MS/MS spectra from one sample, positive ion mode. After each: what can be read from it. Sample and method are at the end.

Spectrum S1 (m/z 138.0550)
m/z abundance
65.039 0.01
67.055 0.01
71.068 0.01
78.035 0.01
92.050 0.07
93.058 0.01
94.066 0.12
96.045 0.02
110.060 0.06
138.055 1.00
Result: The ion is C7H8NO2+. Confidence 1.00.
Fragment ions: 65.039 C5H5+ loss of C2H3NO2; 67.055 C5H7+ loss of C2HNO2; 78.035 C5H4N+ loss of C2H4O2; 92.050 C6H6N+ loss of CH2O2; 94.066 C6H8N+ loss of CO2; 96.045 C5H6NO+ loss of C2H2O; 110.060 C6H8NO+ loss of CO; 138.055 C7H8NO2+ (precursor)

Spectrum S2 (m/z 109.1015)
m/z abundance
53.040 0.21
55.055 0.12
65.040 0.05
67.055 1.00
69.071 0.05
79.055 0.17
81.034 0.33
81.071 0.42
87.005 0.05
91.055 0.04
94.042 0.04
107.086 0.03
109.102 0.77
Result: The ion is C8H13+. Confidence 0.90.
Fragment ions: 53.040 C4H5+ loss of C4H8; 55.055 C4H7+ loss of C4H6; 65.040 C5H5+ loss of C3H8; 67.055 C5H7+ loss of C3H6; 69.071 C5H9+ loss of C3H4; 79.055 C6H7+ loss of C2H6; 81.071 C6H9+ loss of C2H4; 109.102 C8H13+ (precursor)

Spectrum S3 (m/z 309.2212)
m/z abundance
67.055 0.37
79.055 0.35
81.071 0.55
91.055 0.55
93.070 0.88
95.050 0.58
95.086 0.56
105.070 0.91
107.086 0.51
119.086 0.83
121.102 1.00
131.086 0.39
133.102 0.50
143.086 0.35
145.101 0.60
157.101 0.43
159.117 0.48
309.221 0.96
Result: The ion is C22H29O+. Confidence 0.97.
Chance of each structure: CC(C=CC=C(C)C=CC1C(C)=CC(O)CC1(C)C)=CC=CC=O as [M+H-H2O]+: 0.19; CC(C=CC=C(C)C=CC=CC1=C(C)C=CCC1(C)C)=CC=O as [M+H]+: 0.11; 2,6,11,15-tetramethyloctadeca-2,4,6,8,10,12,14,16-octaenal, CC=CC(C)=CC=CC(C)=CC=CC=C(C)C=CC=C(C)C=O as [M+H]+: 0.04; something else: 0.66
Fragment ions: 67.055 C5H7+; 79.055 C6H7+; 81.071 C6H9+; 91.055 C7H7+; 93.070 C7H9+; 95.050 C6H7O+; 95.086 C7H11+; 105.070 C8H9+; 107.086 C8H11+; 119.086 C9H11+ loss of C13H18O; 121.102 C9H13+ loss of C13H16O; 131.086 C10H11+ loss of C12H18O; 133.102 C10H13+ loss of C12H16O; 143.086 C11H11+ loss of C11H18O; 145.101 C11H13+ loss of C11H16O; 157.101 C12H13+ loss of C10H16O; 159.117 C12H15+ loss of C10H14O; 309.221 C22H29O+ (precursor)

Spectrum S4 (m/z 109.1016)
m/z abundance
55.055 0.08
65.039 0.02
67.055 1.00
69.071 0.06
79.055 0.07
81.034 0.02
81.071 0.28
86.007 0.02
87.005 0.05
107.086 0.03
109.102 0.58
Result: The ion is C8H13+. Confidence 1.00.
Fragment ions: 55.055 C4H7+ loss of C4H6; 67.055 C5H7+ loss of C3H6; 69.071 C5H9+ loss of C3H4; 79.055 C6H7+ loss of C2H6; 81.071 C6H9+ loss of C2H4; 109.102 C8H13+ (precursor)

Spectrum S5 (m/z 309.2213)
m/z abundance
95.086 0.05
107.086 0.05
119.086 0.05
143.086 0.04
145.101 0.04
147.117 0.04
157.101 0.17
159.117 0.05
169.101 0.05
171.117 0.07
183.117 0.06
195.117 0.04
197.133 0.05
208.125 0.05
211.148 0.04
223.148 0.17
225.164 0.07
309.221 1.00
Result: The ion is C22H29O+. Confidence 0.97.
Fragment ions: 95.086 C7H11+; 107.086 C8H11+; 119.086 C9H11+ loss of C13H18O; 143.086 C11H11+ loss of C11H18O; 145.101 C11H13+ loss of C11H16O; 147.117 C11H15+ loss of C11H14O; 157.101 C12H13+ loss of C10H16O; 159.117 C12H15+ loss of C10H14O; 169.101 C13H13+ loss of C9H16O; 171.117 C13H15+ loss of C9H14O; 183.117 C14H15+ loss of C8H14O; 195.117 C15H15+ loss of C7H14O; 197.133 C15H17+ loss of C7H12O; 208.125 C16H16+•; 211.148 C16H19+ loss of C6H10O; 223.148 C17H19+ loss of C5H10O; 225.164 C17H21+ loss of C5H8O; 309.221 C22H29O+ (precursor)

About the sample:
Acquired on: Q Exactive Orbitrap
